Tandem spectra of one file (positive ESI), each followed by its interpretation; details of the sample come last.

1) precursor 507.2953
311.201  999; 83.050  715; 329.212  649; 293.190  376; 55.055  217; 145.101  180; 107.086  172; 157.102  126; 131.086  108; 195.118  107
C28H43O8+; most likely C28H42O8 as [M+H]+. No structure assigned. Class: Steroids and steroid derivatives. (p = 0.96). tR 203 s.
Fragment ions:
329.212 = C21H29O3+
311.201 = C21H27O2+
195.118 = C15H15+
157.102 = C12H13+
145.101 = C11H13+
131.086 = C10H11+
107.086 = C8H11+
83.050 = C5H7O+
55.055 = C4H7+

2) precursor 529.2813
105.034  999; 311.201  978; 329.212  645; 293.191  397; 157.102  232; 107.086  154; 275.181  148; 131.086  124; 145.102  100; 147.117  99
C30H41O8+; most likely C30H40O8 as [M+H]+. No structure assigned. (p = 0.96). tR 204 s.
Fragment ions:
329.212 = C21H29O3+
311.201 = C21H27O2+
293.191 = C21H25O+
275.181 = C21H23+
157.102 = C12H13+
147.117 = C11H15+
145.102 = C11H13+
131.086 = C10H11+
107.086 = C8H11+
105.034 = C7H5O+

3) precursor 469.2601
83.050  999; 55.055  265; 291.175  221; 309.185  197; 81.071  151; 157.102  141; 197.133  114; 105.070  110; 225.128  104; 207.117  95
Composition C28H37O6+; not identified further. (p = 0.95). tR 205 s.
Fragment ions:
309.185 = C21H25O2+
291.175 = C21H23O+
225.128 = C16H17O+
207.117 = C16H15+
197.133 = C15H17+
157.102 = C12H13+
105.070 = C8H9+
83.050 = C5H7O+
81.071 = C6H9+
55.055 = C4H7+

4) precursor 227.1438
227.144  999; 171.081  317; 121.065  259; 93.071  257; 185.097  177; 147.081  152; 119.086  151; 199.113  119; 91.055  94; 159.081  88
Composition C16H19O+; not identified further. (p = 1.00). tR 206 s.
Fragment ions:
227.144 = C16H19O+ (precursor)
199.113 = C14H15O+ (loss of C2H4)
185.097 = C13H13O+ (loss of C3H6)
171.081 = C12H11O+ (loss of C4H8)
159.081 = C11H11O+ (loss of C5H8)
147.081 = C10H11O+ (loss of C6H8)
121.065 = C8H9O+
119.086 = C9H11+
93.071 = C7H9+
91.055 = C7H7+

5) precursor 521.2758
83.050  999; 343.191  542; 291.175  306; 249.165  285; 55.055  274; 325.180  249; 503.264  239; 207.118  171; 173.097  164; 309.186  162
Composition C28H41O9+; not identified further. (p = 0.97). tR 208 s.
Fragment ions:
503.264 = C28H39O8+ (loss of H2O)
343.191 = C21H27O4+
325.180 = C21H25O3+
309.186 = C21H25O2+
249.165 = C19H21+
207.118 = C16H15+
173.097 = C12H13O+
83.050 = C5H7O+
55.055 = C4H7+

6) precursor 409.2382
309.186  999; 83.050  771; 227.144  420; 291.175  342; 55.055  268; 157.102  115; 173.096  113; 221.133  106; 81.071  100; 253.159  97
Composition C26H33O4+; not identified further. Another ion of the same compound would help confirm this. (p = 0.93). tR 208 s.
Fragment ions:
309.186 = C21H25O2+
291.175 = C21H23O+
253.159 = C18H21O+
227.144 = C16H19O+
221.133 = C17H17+
173.096 = C12H13O+
157.102 = C12H13+
83.050 = C5H7O+
81.071 = C6H9+
55.055 = C4H7+

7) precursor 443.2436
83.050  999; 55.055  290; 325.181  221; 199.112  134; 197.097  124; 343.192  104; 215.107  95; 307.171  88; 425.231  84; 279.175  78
Tentative composition C26H35O6+. (p = 0.88). tR 208 s.
Fragment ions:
343.192 = C21H27O4+
325.181 = C21H25O3+
307.171 = C21H23O2+
279.175 = C20H23O+
215.107 = C14H15O2+
199.112 = C14H15O+
197.097 = C14H13O+
83.050 = C5H7O+
55.055 = C4H7+

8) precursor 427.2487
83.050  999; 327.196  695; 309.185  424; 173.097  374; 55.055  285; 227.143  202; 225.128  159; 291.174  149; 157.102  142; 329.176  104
Composition C26H35O5+; not identified further. (p = 0.98). tR 208 s.
Fragment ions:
329.176 = C20H25O4+ (loss of C6H10O)
327.196 = C21H27O3+
309.185 = C21H25O2+
291.174 = C21H23O+
227.143 = C16H19O+
225.128 = C16H17O+
173.097 = C12H13O+
157.102 = C12H13+
83.050 = C5H7O+
55.055 = C4H7+

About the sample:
Organism or sample type: Marsdenia verrucosa
Acquired on: Q Exactive
Preparation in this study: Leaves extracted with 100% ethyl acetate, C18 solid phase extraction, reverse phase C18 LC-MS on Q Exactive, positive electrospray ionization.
Run details: material: leaves; method: Q Exactive, reverse phase C18, ESI positive; extract: ethyl acetate (100%)
Study: sdiv ecometabolomics toydataset
